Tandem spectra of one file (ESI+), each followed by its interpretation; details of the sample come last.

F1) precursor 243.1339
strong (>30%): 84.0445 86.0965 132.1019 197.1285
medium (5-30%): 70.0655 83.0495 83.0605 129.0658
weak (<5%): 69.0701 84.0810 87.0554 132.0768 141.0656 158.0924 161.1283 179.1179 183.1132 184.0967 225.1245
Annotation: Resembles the [M+H]+ spectrum of Pyroglutamylvaline (CC(C)C(NC(=O)C1CCC(=O)N1)C(=O)O, m/z 229.1183); the precursor differs by +CH2. Likely C11H18N2O4, observed as [M+H]+. Suggests one more CH2 (methylated form or homolog). The link is tentative. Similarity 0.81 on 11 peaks. tR 0.6 min.
Peak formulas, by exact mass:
  69.0701 = C5H9+
  70.0655 = C4H8N+
  84.0445 = C4H6NO+
  84.0810 = C5H10N+
  86.0965 = C5H12N+
  129.0658 = C5H9N2O2+
  132.1019 = C6H14NO2+
  183.1132 = C9H15N2O2+ (loss of C2H4O2)
  197.1285 = C10H17N2O2+ (loss of CH2O2)

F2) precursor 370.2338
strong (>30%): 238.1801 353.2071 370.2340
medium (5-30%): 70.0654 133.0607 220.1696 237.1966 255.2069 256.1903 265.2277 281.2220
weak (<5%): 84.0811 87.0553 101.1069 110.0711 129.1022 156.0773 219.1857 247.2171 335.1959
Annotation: C18H32N3O5+; most likely C18H31N3O5 as [M+H]+. No structure assigned. (p = 0.71). tR 0.5 min.
Peak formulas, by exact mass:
  70.0654 = C4H8N+
  110.0711 = C5H8N3+
  133.0607 = C4H9N2O3+
  220.1696 = C14H22NO+
  237.1966 = C14H25N2O+
  238.1801 = C14H24NO2+
  255.2069 = C14H27N2O2+
  256.1903 = C14H26NO3+
  265.2277 = C16H29N2O+
  281.2220 = C16H29N2O2+ (loss of C2H3NO3)
  335.1959 = C18H27N2O4+ (loss of H2O + NH3)
  353.2071 = C18H29N2O5+ (loss of NH3)
  370.2340 = precursor

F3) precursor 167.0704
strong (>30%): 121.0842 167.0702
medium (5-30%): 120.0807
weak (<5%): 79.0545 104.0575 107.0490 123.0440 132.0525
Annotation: Unknown. tR 0.6 min.

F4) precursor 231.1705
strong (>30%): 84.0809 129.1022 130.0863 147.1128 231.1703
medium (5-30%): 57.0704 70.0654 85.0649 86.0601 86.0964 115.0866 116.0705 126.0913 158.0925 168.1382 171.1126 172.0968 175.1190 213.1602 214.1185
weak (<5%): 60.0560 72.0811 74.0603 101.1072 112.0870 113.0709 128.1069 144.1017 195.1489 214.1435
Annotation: C11H23N2O3+; most likely C11H22N2O3 as [M+H]+. No structure assigned. Likely class: Carboxylic acids and derivatives. (p = 0.96). tR 0.6 min.
Structure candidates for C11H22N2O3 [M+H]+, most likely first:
  0.12 6-amino-2-(3-methylbutanoylamino)hexanoic acid, CC(C)CC(=O)NC(CCCCN)C(=O)O
  0.12 Lys-C5:0, CCCCC(=O)NC(CCCCN)C(=O)O (in silico)
  0.03 2-amino-6-(pentanoylamino)hexanoic acid, CCCCC(=O)NCCCCC(N)C(=O)O (in silico)
  0.73 not listed
Peak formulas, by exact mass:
  57.0704 = C4H9+
  70.0654 = C4H8N+
  84.0809 = C5H10N+
  85.0649 = C5H9O+
  86.0601 = C4H8NO+
  86.0964 = C5H12N+
  113.0709 = C5H9N2O+
  115.0866 = C5H11N2O+
  116.0705 = C5H10NO2+
  126.0913 = C7H12NO+
  129.1022 = C6H13N2O+
  130.0863 = C6H12NO2+
  144.1017 = C7H14NO2+ (loss of C4H9NO)
  147.1128 = C6H15N2O2+ (loss of C5H8O)
  168.1382 = C10H18NO+ (loss of CH5NO2)
  171.1126 = C8H15N2O2+ (loss of C3H8O)
  172.0968 = C8H14NO3+ (loss of C3H9N)
  195.1489 = C11H19N2O+ (loss of 2 H2O)
  213.1602 = C11H21N2O2+ (loss of H2O)
  231.1703 = precursor

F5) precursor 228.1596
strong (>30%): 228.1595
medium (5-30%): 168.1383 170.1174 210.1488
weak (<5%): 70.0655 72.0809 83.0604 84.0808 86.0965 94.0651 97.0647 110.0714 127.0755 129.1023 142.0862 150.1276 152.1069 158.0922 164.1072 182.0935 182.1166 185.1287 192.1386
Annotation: C12H22NO3+; most likely C12H21NO3 as [M+H]+. No structure assigned. (p = 0.71). tR 0.4 min.
Peak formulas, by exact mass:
  70.0655 = C4H8N+
  72.0809 = C4H10N+
  84.0808 = C5H10N+
  86.0965 = C5H12N+
  94.0651 = C6H8N+
  142.0862 = C7H12NO2+ (loss of C5H10O)
  150.1276 = C10H16N+ (loss of C2H6O3)
  152.1069 = C9H14NO+ (loss of C3H8O2)
  168.1383 = C10H18NO+ (loss of C2H4O2)
  170.1174 = C9H16NO2+ (loss of C3H6O)
  182.1166 = C10H16NO2+ (loss of C2H6O)
  192.1386 = C12H18NO+ (loss of 2 H2O)
  210.1488 = C12H20NO2+ (loss of H2O)
  228.1595 = precursor

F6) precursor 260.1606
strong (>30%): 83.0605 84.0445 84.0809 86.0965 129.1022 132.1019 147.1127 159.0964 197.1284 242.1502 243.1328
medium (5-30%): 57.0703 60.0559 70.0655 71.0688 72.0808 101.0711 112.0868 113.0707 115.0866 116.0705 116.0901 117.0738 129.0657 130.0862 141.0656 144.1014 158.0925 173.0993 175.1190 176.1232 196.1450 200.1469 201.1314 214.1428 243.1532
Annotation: C11H22N3O4+; most likely C11H21N3O4 as [M+H]+. No structure assigned. (p = 0.95). tR 0.6 min.
Peak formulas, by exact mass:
  57.0703 = C4H9+
  70.0655 = C4H8N+
  72.0808 = C4H10N+
  83.0605 = C4H7N2+
  84.0445 = C4H6NO+
  84.0809 = C5H10N+
  86.0965 = C5H12N+
  101.0711 = C4H9N2O+
  112.0868 = C5H10N3+
  113.0707 = C5H9N2O+
  115.0866 = C5H11N2O+
  116.0705 = C5H10NO2+
  129.0657 = C5H9N2O2+
  129.1022 = C6H13N2O+
  130.0862 = C6H12NO2+
  132.1019 = C6H14NO2+
  141.0656 = C6H9N2O2+
  144.1014 = C7H14NO2+
  147.1127 = C6H15N2O2+
  158.0925 = C6H12N3O2+
  196.1450 = C10H18N3O+ (loss of CH2O2 + H2O)
  197.1284 = C10H17N2O2+ (loss of CH5NO2)
  242.1502 = C11H20N3O3+ (loss of H2O)

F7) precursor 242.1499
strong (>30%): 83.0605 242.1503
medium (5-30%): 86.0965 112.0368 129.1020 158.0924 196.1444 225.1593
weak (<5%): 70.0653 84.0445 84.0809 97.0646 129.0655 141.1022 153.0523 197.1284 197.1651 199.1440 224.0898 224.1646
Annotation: Composition C11H20N3O3+; not identified further. (p = 0.99). tR 0.6 min.
Peak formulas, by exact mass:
  70.0653 = C4H8N+
  83.0605 = C4H7N2+
  86.0965 = C5H12N+
  129.0655 = C5H9N2O2+
  129.1020 = C6H13N2O+
  158.0924 = C6H12N3O2+ (loss of C5H8O)
  196.1444 = C10H18N3O+ (loss of CH2O2)
  242.1503 = precursor

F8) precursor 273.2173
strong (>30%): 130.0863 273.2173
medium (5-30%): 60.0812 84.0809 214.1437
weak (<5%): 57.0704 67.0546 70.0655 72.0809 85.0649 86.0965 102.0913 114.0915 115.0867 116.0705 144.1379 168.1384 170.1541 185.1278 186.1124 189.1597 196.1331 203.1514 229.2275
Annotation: Composition C14H29N2O3+; not identified further. Likely class: Carboxylic acids and derivatives. (p = 0.99). tR 0.6 min.
Peak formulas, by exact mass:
  57.0704 = C4H9+
  60.0812 = C3H10N+
  70.0655 = C4H8N+
  84.0809 = C5H10N+
  85.0649 = C5H9O+
  86.0965 = C5H12N+
  102.0913 = C5H12NO+
  116.0705 = C5H10NO2+
  130.0863 = C6H12NO2+
  168.1384 = C10H18NO+
  170.1541 = C10H20NO+
  186.1124 = C9H16NO3+ (loss of C5H13N)
  189.1597 = C9H21N2O2+ (loss of C5H8O)
  196.1331 = C11H18NO2+ (loss of C3H11NO)
  214.1437 = C11H20NO3+ (loss of C3H9N)
  273.2173 = precursor

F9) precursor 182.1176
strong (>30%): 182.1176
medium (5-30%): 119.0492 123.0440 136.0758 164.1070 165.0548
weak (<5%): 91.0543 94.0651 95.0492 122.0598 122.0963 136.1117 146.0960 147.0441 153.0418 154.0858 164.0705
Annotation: C10H16NO2+; most likely C10H15NO2 as [M+H]+. No structure assigned. (p = 0.92). tR 0.5 min.
Structure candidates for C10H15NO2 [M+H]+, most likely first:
  0.19 Etilefrine, CCNCC(O)c1cccc(O)c1
  0.81 not listed
Peak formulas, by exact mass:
  91.0543 = C7H7+ (loss of C3H9NO2)
  119.0492 = C8H7O+ (loss of C2H9NO)
  123.0440 = C7H7O2+ (loss of C3H9N)
  136.0758 = C8H10NO+ (loss of C2H6O)
  136.1117 = C9H14N+ (loss of CH2O2)
  164.1070 = C10H14NO+ (loss of H2O)
  182.1176 = precursor

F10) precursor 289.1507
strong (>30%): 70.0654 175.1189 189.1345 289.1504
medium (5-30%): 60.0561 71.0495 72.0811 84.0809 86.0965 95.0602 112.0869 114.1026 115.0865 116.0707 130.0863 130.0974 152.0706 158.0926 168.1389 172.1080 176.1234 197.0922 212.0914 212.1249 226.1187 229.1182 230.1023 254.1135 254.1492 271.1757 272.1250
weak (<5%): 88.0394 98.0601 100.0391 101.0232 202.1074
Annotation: C11H21N4O5+; most likely C11H20N4O5 as [M+H]+. No structure assigned. Likely class: Carboxylic acids and derivatives. (p = 0.83). tR 0.5 min.
Peak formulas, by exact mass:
  70.0654 = C4H8N+
  71.0495 = C4H7O+
  72.0811 = C4H10N+
  84.0809 = C5H10N+
  86.0965 = C5H12N+
  88.0394 = C3H6NO2+
  95.0602 = C5H7N2+
  98.0601 = C5H8NO+
  100.0391 = C4H6NO2+
  101.0232 = C4H5O3+
  112.0869 = C5H10N3+
  114.1026 = C5H12N3+
  115.0865 = C5H11N2O+
  116.0707 = C5H10NO2+
  130.0863 = C6H12NO2+
  130.0974 = C5H12N3O+
  152.0706 = C8H10NO2+
  158.0926 = C6H12N3O2+
  168.1389 = C10H18NO+
  172.1080 = C7H14N3O2+
  175.1189 = C6H15N4O2+
  189.1345 = C7H17N4O2+
  197.0922 = C9H13N2O3+ (loss of C2H8N2O2)
  202.1074 = C9H16NO4+ (loss of C2H5N3O)
  212.0914 = C10H14NO4+ (loss of CH7N3O)
  212.1249 = C6H18N3O5+ (loss of C5H3N)
  226.1187 = C10H16N3O3+ (loss of CH5NO2)
  229.1182 = C10H17N2O4+ (loss of CH4N2O)
  230.1023 = C10H16NO5+ (loss of CH5N3)
  254.1135 = C11H16N3O4+ (loss of H2O + NH3)
  272.1250 = C11H18N3O5+ (loss of NH3)
  289.1504 = precursor

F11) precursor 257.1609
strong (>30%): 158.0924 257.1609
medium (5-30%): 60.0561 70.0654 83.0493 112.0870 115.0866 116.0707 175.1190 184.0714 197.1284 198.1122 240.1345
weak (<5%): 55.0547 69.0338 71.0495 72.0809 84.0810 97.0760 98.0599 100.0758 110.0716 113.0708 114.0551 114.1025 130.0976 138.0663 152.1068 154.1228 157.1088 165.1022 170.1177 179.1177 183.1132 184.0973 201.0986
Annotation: Level 3: C11H20N4O3 | [M+H]+ | C(=N)(N)NCCCC(NC(=O)C=CCC)C(=O)O or isomer. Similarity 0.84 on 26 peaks. tR 0.5 min.
Peak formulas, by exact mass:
  55.0547 = C4H7+
  69.0338 = C4H5O+
  70.0654 = C4H8N+
  71.0495 = C4H7O+
  72.0809 = C4H10N+
  83.0493 = C5H7O+
  97.0760 = C5H9N2+
  98.0599 = C5H8NO+
  100.0758 = C5H10NO+
  112.0870 = C5H10N3+
  113.0708 = C5H9N2O+
  114.1025 = C5H12N3+
  115.0866 = C5H11N2O+
  116.0707 = C5H10NO2+
  130.0976 = C5H12N3O+
  152.1068 = C9H14NO+
  154.1228 = C9H16NO+
  157.1088 = C6H13N4O+
  158.0924 = C6H12N3O2+ (loss of C5H9NO)
  175.1190 = C6H15N4O2+ (loss of C5H6O)
  179.1177 = C10H15N2O+ (loss of CH6N2O2)
  197.1284 = C10H17N2O2+ (loss of CH4N2O)
  198.1122 = C10H16NO3+ (loss of CH5N3)
  240.1345 = C11H18N3O3+ (loss of NH3)
  257.1609 = precursor

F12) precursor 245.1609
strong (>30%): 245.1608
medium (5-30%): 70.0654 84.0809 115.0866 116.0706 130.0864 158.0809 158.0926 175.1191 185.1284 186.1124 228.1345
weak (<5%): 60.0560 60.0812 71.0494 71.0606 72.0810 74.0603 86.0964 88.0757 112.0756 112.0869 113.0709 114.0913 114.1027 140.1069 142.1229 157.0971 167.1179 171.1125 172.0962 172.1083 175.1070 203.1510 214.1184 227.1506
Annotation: Formula C10H20N4O3, ion [M+H]+. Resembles C4:0 N-Acyl Arginine (CCCC(=O)NC(CCCN=C(N)N)C(=O)O) but not peak for peak; possibly an isomer. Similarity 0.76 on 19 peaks. tR 0.4 min.
Peak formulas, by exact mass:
  70.0654 = C4H8N+
  71.0494 = C4H7O+
  72.0810 = C4H10N+
  88.0757 = C4H10NO+
  112.0869 = C5H10N3+
  113.0709 = C5H9N2O+
  114.1027 = C5H12N3+
  115.0866 = C5H11N2O+
  116.0706 = C5H10NO2+
  140.1069 = C8H14NO+
  142.1229 = C8H16NO+
  158.0926 = C6H12N3O2+ (loss of C4H9NO)
  167.1179 = C9H15N2O+ (loss of CH6N2O2)
  175.1191 = C6H15N4O2+ (loss of C4H6O)
  185.1284 = C9H17N2O2+ (loss of CH4N2O)
  186.1124 = C9H16NO3+ (loss of CH5N3)
  227.1506 = C10H19N4O2+ (loss of H2O)
  228.1345 = C10H18N3O3+ (loss of NH3)
  245.1608 = precursor

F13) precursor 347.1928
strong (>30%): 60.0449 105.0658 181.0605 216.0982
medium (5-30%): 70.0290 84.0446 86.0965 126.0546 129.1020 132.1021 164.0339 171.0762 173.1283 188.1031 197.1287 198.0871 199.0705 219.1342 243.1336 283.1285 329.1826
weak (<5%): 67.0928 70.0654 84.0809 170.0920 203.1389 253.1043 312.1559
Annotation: C14H27N4O6+; most likely C14H26N4O6 as [M+H]+. No structure assigned. (p = 0.96). tR 0.6 min.
Peak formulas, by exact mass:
  60.0449 = C2H6NO+
  70.0290 = C3H4NO+
  84.0446 = C4H6NO+
  84.0809 = C5H10N+
  86.0965 = C5H12N+
  105.0658 = C3H9N2O2+
  126.0546 = C6H8NO2+
  129.1020 = C6H13N2O+
  132.1021 = C6H14NO2+
  164.0339 = C8H6NO3+
  170.0920 = C7H12N3O2+
  171.0762 = C7H11N2O3+
  173.1283 = C8H17N2O2+
  181.0605 = C8H9N2O3+
  188.1031 = C7H14N3O3+
  197.1287 = C10H17N2O2+
  198.0871 = C8H12N3O3+
  199.0705 = C8H11N2O4+
  203.1389 = C9H19N2O3+
  216.0982 = C8H14N3O4+
  219.1342 = C9H19N2O4+
  243.1336 = C11H19N2O4+
  283.1285 = C13H19N2O5+ (loss of CH8N2O)
  312.1559 = C14H22N3O5+ (loss of H2O + NH3)
  329.1826 = C14H25N4O5+ (loss of H2O)

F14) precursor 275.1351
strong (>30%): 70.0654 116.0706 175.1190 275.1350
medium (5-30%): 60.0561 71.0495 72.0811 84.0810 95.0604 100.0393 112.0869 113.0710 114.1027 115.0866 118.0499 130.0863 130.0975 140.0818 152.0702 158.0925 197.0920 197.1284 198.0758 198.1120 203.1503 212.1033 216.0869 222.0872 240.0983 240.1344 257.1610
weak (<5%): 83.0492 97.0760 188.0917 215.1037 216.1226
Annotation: Formula C10H18N4O5, ion [M+H]+. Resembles 5-carbamimidamido-2-(3-carboxypropanoylamino)pentanoic acid (N=C(N)NCCCC(NC(=O)CCC(=O)O)C(=O)O) but not peak for peak; possibly an isomer. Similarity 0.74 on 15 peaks. tR 0.4 min.
Peak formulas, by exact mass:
  70.0654 = C4H8N+
  95.0604 = C5H7N2+
  112.0869 = C5H10N3+
  116.0706 = C5H10NO2+
  140.0818 = C6H10N3O+
  158.0925 = C6H12N3O2+
  175.1190 = C6H15N4O2+
  197.0920 = C9H13N2O3+ (loss of CH6N2O2)
  198.0758 = C9H12NO4+ (loss of CH7N3O)
  212.1033 = C9H14N3O3+ (loss of CH5NO2)
  216.0869 = C9H14NO5+ (loss of CH5N3)
  222.0872 = C10H12N3O3+ (loss of 2 H2O + NH3)
  240.0983 = C10H14N3O4+ (loss of H2O + NH3)
  275.1350 = precursor

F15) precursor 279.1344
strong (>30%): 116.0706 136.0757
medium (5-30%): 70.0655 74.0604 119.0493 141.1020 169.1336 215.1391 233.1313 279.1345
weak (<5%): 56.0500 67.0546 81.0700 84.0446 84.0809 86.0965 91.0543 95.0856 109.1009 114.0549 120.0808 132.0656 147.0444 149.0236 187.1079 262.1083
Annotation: Formula C14H18N2O4, ion [M+H]+. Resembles tyrosyl-proline (c1(CC(N)C(=O)N2CCCC2C(=O)O)ccc(O)cc1) but not peak for peak; possibly an isomer. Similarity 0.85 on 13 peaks. tR 0.6 min.
Peak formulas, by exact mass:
  70.0655 = C4H8N+
  84.0446 = C4H6NO+
  84.0809 = C5H10N+
  86.0965 = C5H12N+
  91.0543 = C7H7+
  114.0549 = C5H8NO2+
  116.0706 = C5H10NO2+
  119.0493 = C8H7O+
  120.0808 = C8H10N+
  136.0757 = C8H10NO+
  147.0444 = C9H7O2+
  149.0236 = C8H5O3+
  262.1083 = C14H16NO4+ (loss of NH3)
  279.1345 = precursor

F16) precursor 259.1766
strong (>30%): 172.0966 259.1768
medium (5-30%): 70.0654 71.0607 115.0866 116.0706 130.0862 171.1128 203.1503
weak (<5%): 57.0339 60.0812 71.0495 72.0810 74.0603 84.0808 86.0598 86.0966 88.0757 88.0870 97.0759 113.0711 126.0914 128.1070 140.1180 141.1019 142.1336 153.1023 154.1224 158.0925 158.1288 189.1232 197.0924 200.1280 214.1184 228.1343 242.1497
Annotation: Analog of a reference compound (CCC(=O)NC(CCCN=C(N)N)C(=O)O); mass difference +28.0313, +C2H4. So [M+H]+ of C11H22N4O3. The scaffold is a hypothesis. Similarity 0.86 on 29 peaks. tR 0.4 min.
Peak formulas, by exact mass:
  57.0339 = C3H5O+
  70.0654 = C4H8N+
  71.0495 = C4H7O+
  72.0810 = C4H10N+
  74.0603 = C3H8NO+
  86.0598 = C4H8NO+
  88.0757 = C4H10NO+
  88.0870 = C3H10N3+
  97.0759 = C5H9N2+
  113.0711 = C5H9N2O+
  115.0866 = C5H11N2O+
  116.0706 = C5H10NO2+
  126.0914 = C7H12NO+
  128.1070 = C7H14NO+
  140.1180 = C7H14N3+
  141.1019 = C7H13N2O+
  142.1336 = C7H16N3+
  153.1023 = C8H13N2O+
  154.1224 = C9H16NO+
  158.0925 = C6H12N3O2+
  158.1288 = C7H16N3O+
  171.1128 = C8H15N2O2+ (loss of C3H8N2O)
  172.0966 = C8H14NO3+ (loss of C3H9N3)
  189.1232 = C8H17N2O3+ (loss of C3H6N2)
  200.1280 = C10H18NO3+ (loss of CH5N3)
  203.1503 = C8H19N4O2+ (loss of C3H4O)
  214.1184 = C9H16N3O3+ (loss of C2H7N)
  242.1497 = C11H20N3O3+ (loss of NH3)
  259.1768 = precursor

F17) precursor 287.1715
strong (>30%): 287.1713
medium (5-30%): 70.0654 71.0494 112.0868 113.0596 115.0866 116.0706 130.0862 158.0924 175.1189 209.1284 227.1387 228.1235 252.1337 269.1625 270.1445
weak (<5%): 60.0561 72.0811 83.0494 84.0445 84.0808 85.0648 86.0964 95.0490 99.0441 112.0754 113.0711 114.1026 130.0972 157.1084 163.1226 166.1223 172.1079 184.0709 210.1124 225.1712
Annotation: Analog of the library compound (CCC=CC(=O)NC(CCCNC(=N)N)C(=O)O); mass difference +30.0106, +CH2O. Likely C12H22N4O4, observed as [M+H]+. Treat the relationship as a lead only. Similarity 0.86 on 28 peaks. tR 0.5 min.
Peak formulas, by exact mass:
  70.0654 = C4H8N+
  71.0494 = C4H7O+
  72.0811 = C4H10N+
  83.0494 = C5H7O+
  85.0648 = C5H9O+
  99.0441 = C5H7O2+
  112.0754 = C6H10NO+
  112.0868 = C5H10N3+
  113.0596 = C6H9O2+
  113.0711 = C5H9N2O+
  114.1026 = C5H12N3+
  115.0866 = C5H11N2O+
  116.0706 = C5H10NO2+
  130.0862 = C6H12NO2+
  130.0972 = C5H12N3O+
  157.1084 = C6H13N4O+
  158.0924 = C6H12N3O2+
  172.1079 = C7H14N3O2+
  175.1189 = C6H15N4O2+
  209.1284 = C11H17N2O2+ (loss of CH6N2O2)
  227.1387 = C11H19N2O3+ (loss of CH4N2O)
  228.1235 = C11H18NO4+ (loss of CH5N3)
  270.1445 = C12H20N3O4+ (loss of NH3)
  287.1713 = precursor

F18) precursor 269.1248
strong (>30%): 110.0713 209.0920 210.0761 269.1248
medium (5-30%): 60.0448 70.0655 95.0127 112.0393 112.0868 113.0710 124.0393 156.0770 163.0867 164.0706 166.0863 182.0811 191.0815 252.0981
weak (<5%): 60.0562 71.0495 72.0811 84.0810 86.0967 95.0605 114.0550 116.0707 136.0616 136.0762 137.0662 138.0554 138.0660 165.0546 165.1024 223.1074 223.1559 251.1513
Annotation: C11H17N4O4+; most likely C11H16N4O4 as [M+H]+. No structure assigned. Likely class: Carboxylic acids and derivatives. (p = 0.91). tR 0.5 min.
Structure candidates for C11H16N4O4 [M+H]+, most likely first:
  0.25 N=C(N)NCCCC(NC(=O)c1ccco1)C(=O)O (in silico)
  0.75 not listed
Peak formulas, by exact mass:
  60.0448 = C2H6NO+
  70.0655 = C4H8N+
  71.0495 = C4H7O+
  72.0811 = C4H10N+
  84.0810 = C5H10N+
  95.0127 = C5H3O2+
  95.0605 = C5H7N2+
  110.0713 = C5H8N3+
  112.0393 = C5H6NO2+
  112.0868 = C5H10N3+
  113.0710 = C5H9N2O+
  124.0393 = C6H6NO2+
  136.0762 = C8H10NO+
  138.0660 = C6H8N3O+
  156.0770 = C6H10N3O2+
  163.0867 = C9H11N2O+
  164.0706 = C9H10NO2+
  165.0546 = C9H9O3+
  165.1024 = C9H13N2O+
  166.0863 = C9H12NO2+
  182.0811 = C9H12NO3+ (loss of C2H5N3O)
  191.0815 = C10H11N2O2+ (loss of CH6N2O2)
  209.0920 = C10H13N2O3+ (loss of CH4N2O)
  210.0761 = C10H12NO4+ (loss of CH5N3)
  252.0981 = C11H14N3O4+ (loss of NH3)
  269.1248 = precursor

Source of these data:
Source given for the study: environmental samples
Instrument: Q Exactive
Sample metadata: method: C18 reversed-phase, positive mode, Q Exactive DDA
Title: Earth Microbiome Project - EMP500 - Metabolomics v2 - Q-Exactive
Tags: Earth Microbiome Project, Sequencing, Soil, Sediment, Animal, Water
